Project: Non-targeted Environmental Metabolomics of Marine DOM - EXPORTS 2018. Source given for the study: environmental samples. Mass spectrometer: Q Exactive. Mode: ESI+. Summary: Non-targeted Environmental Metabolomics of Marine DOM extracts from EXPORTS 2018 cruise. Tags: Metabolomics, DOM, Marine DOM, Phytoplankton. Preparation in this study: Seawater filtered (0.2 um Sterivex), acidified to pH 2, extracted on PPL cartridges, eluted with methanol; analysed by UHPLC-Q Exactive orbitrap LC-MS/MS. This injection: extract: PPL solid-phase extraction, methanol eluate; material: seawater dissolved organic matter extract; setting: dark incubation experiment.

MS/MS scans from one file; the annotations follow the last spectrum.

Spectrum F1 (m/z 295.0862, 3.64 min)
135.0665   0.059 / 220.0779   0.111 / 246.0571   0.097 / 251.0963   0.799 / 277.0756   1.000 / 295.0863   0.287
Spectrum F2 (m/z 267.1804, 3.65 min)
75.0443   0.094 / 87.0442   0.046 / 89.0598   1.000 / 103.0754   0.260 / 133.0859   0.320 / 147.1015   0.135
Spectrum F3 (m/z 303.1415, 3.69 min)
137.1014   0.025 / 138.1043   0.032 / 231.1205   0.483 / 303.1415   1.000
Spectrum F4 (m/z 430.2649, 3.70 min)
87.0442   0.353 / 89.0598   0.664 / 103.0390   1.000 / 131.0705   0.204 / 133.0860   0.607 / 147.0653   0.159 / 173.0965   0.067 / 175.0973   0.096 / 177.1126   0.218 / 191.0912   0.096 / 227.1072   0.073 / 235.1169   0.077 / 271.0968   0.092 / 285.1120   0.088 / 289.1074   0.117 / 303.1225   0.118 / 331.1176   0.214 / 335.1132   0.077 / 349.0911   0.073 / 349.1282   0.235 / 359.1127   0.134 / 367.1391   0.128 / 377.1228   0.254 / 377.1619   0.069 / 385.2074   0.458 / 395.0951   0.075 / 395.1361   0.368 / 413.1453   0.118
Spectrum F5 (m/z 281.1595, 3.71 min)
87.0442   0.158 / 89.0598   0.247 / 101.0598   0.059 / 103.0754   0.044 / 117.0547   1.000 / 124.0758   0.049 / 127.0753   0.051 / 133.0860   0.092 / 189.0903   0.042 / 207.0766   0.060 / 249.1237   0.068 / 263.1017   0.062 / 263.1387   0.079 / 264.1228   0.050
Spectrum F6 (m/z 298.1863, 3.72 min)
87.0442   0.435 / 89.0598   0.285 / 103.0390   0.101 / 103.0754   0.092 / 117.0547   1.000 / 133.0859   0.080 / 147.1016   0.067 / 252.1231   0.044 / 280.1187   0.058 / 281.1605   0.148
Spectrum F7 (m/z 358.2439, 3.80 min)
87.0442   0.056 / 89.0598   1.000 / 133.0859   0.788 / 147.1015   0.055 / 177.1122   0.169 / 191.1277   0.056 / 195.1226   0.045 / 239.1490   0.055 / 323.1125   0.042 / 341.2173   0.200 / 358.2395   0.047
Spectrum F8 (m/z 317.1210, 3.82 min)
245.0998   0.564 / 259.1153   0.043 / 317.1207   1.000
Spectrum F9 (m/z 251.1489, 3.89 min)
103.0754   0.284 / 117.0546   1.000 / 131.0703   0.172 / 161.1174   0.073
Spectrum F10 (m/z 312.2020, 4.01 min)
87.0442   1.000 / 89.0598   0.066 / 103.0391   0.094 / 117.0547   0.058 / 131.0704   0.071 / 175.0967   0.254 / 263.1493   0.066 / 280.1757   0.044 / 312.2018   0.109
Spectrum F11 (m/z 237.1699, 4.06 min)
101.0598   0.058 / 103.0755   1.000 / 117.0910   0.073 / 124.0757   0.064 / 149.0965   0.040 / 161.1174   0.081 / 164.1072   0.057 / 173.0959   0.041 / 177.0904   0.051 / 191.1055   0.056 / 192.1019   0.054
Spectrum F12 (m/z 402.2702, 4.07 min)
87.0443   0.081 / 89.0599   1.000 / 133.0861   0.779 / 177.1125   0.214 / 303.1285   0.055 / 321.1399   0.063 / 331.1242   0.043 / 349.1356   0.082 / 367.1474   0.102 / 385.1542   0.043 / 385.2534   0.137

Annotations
F1 (295.0862): Ion C12H15N4O3S+, likely [M+H]+ of C12H14N4O3S; structure open. (p = 0.91).
Fragment ions: 295.0863: C12H15N4O3S+ (precursor); 277.0756: C12H13N4O2S+ (loss of H2O); 251.0963: C11H15N4OS+ (loss of CO2); 220.0779: C10H12N4S+•; 135.0665: C6H7N4+
F2 (267.1804): Ion C12H27O6+, likely [M+H]+ of C12H26O6; structure open. Class: Organooxygen compounds.
Fragment ions: 147.1015: C7H15O3+; 133.0859: C6H13O3+; 103.0754: C5H11O2+; 89.0598: C4H9O2+; 87.0442: C4H7O2+; 75.0443: C3H7O2+
F3 (303.1415): Ion C12H24NaO7+, likely [M+Na]+ of C12H24O7; structure open. Another ion of the same compound would help confirm this.
Fragment ions: 303.1415: C12H24NaO7+ (precursor); 231.1205: C9H20NaO5+ (loss of C3H4O2)
F4 (430.2649): Ion C18H40NO10+, likely [M+NH4]+ of C18H36O10; structure open. (p = 0.94).
Fragment ions: 385.2074: C16H33O10+ (loss of C2H7N); 235.1169: C10H19O6+; 227.1072: C15H15O2+; 191.0912: C8H15O5+; 177.1126: C8H17O4+; 175.0973: C8H15O4+; 173.0965: C12H13O+; 147.0653: C6H11O4+; 133.0860: C6H13O3+; 131.0705: C6H11O3+; 103.0390: C4H7O3+; 89.0598: C4H9O2+; 87.0442: C4H7O2+
F5 (281.1595): Ion C12H25O7+, likely [M+H]+ of C12H24O7; structure open. (p = 0.95).
Fragment ions: 133.0860: C6H13O3+; 127.0753: C7H11O2+; 117.0547: C5H9O3+; 103.0754: C5H11O2+; 101.0598: C5H9O2+; 89.0598: C4H9O2+; 87.0442: C4H7O2+
Ranked candidates for C12H24O7 [M+H]+: COCCOCCOCCOCCOCC(=O)OC 0.11; COCCOCCOCCOCCOC(=O)COC 0.06; something else 0.83
F6 (298.1863): Ion C12H28NO7+, likely [M+NH4]+ of C12H24O7; structure open. (p = 0.91).
Fragment ions: 281.1605: C12H25O7+ (loss of NH3); 147.1016: C7H15O3+; 133.0859: C6H13O3+; 117.0547: C5H9O3+; 103.0754: C5H11O2+; 103.0390: C4H7O3+; 89.0598: C4H9O2+; 87.0442: C4H7O2+
F7 (358.2439): Ion C15H36NO8+, likely [M+NH4]+ of C15H32O8; structure open. Class: Organooxygen compounds.
Fragment ions: 358.2395: C15H36NO8+ (precursor); 341.2173: C15H33O8+ (loss of NH3); 239.1490: C10H23O6+; 195.1226: C8H19O5+; 191.1277: C9H19O4+; 177.1122: C8H17O4+; 147.1015: C7H15O3+; 133.0859: C6H13O3+; 89.0598: C4H9O2+; 87.0442: C4H7O2+
Ranked candidates for C15H32O8 [M+NH4]+: COCCOCCOCCOCCOCCOCCOCCO 0.30; OCCCOCCOCCOCCOCCOCCOCCO 0.19; CC(O)COCCOCCOCCOCCOCCOCCO 0.17; CC(CO)OCCOCCOCCOCCOCCOCCO (in silico) 0.03; something else 0.31
F8 (317.1210): Ion C12H22NaO8+, likely [M+Na]+ of C12H22O8; structure open. Class: Carboxylic acids and derivatives.
Fragment ions: 317.1207: C12H22NaO8+ (precursor); 259.1153: C10H20NaO6+ (loss of C2H2O2); 245.0998: C9H18NaO6+ (loss of C3H4O2)
Ranked candidates for C12H22O8 [M+Na]+: O=C(O)CCOCCOCCOCCOCCC(=O)O 0.35; something else 0.65
F9 (251.1489): Ion formula C11H23O6+; adduct and structure open. (p = 0.99).
Fragment ions: 161.1174: C8H17O3+ (loss of C3H6O3); 131.0703: C6H11O3+; 117.0546: C5H9O3+; 103.0754: C5H11O2+
F10 (312.2020): Ion C13H30NO7+, likely [M+NH4]+ of C13H26O7; structure open. Class: Organooxygen compounds.
Fragment ions: 312.2018: C13H30NO7+ (precursor); 280.1757: C12H26NO6+ (loss of CH4O); 263.1493: C12H23O6+ (loss of CH7NO); 131.0704: C6H11O3+; 117.0547: C5H9O3+; 103.0391: C4H7O3+; 89.0598: C4H9O2+; 87.0442: C4H7O2+
Ranked candidates for C13H26O7 [M+NH4]+: COCCOCCOCCOCCOCCOC(C)=O 0.18; 2-methoxy-1,4,7,10,13,16-hexaoxacyclooctadecane, COC1COCCOCCOCCOCCOCCO1 0.07; COCCOCCOCCOCCOCCOCC=O 0.03; something else 0.72
F11 (237.1699): Ion C11H25O5+, likely [M+H]+ of C11H24O5; structure open. (p = 0.99).
Fragment ions: 161.1174: C8H17O3+ (loss of C3H8O2); 149.0965: C10H13O+ (loss of CH12O4); 117.0910: C6H13O2+; 103.0755: C5H11O2+; 101.0598: C5H9O2+
F12 (402.2702): Ion C17H40NO9+, likely [M+NH4]+ of C17H36O9; structure open. Class: Organooxygen compounds.
Fragment ions: 177.1125: C8H17O4+; 133.0861: C6H13O3+; 89.0599: C4H9O2+; 87.0443: C4H7O2+
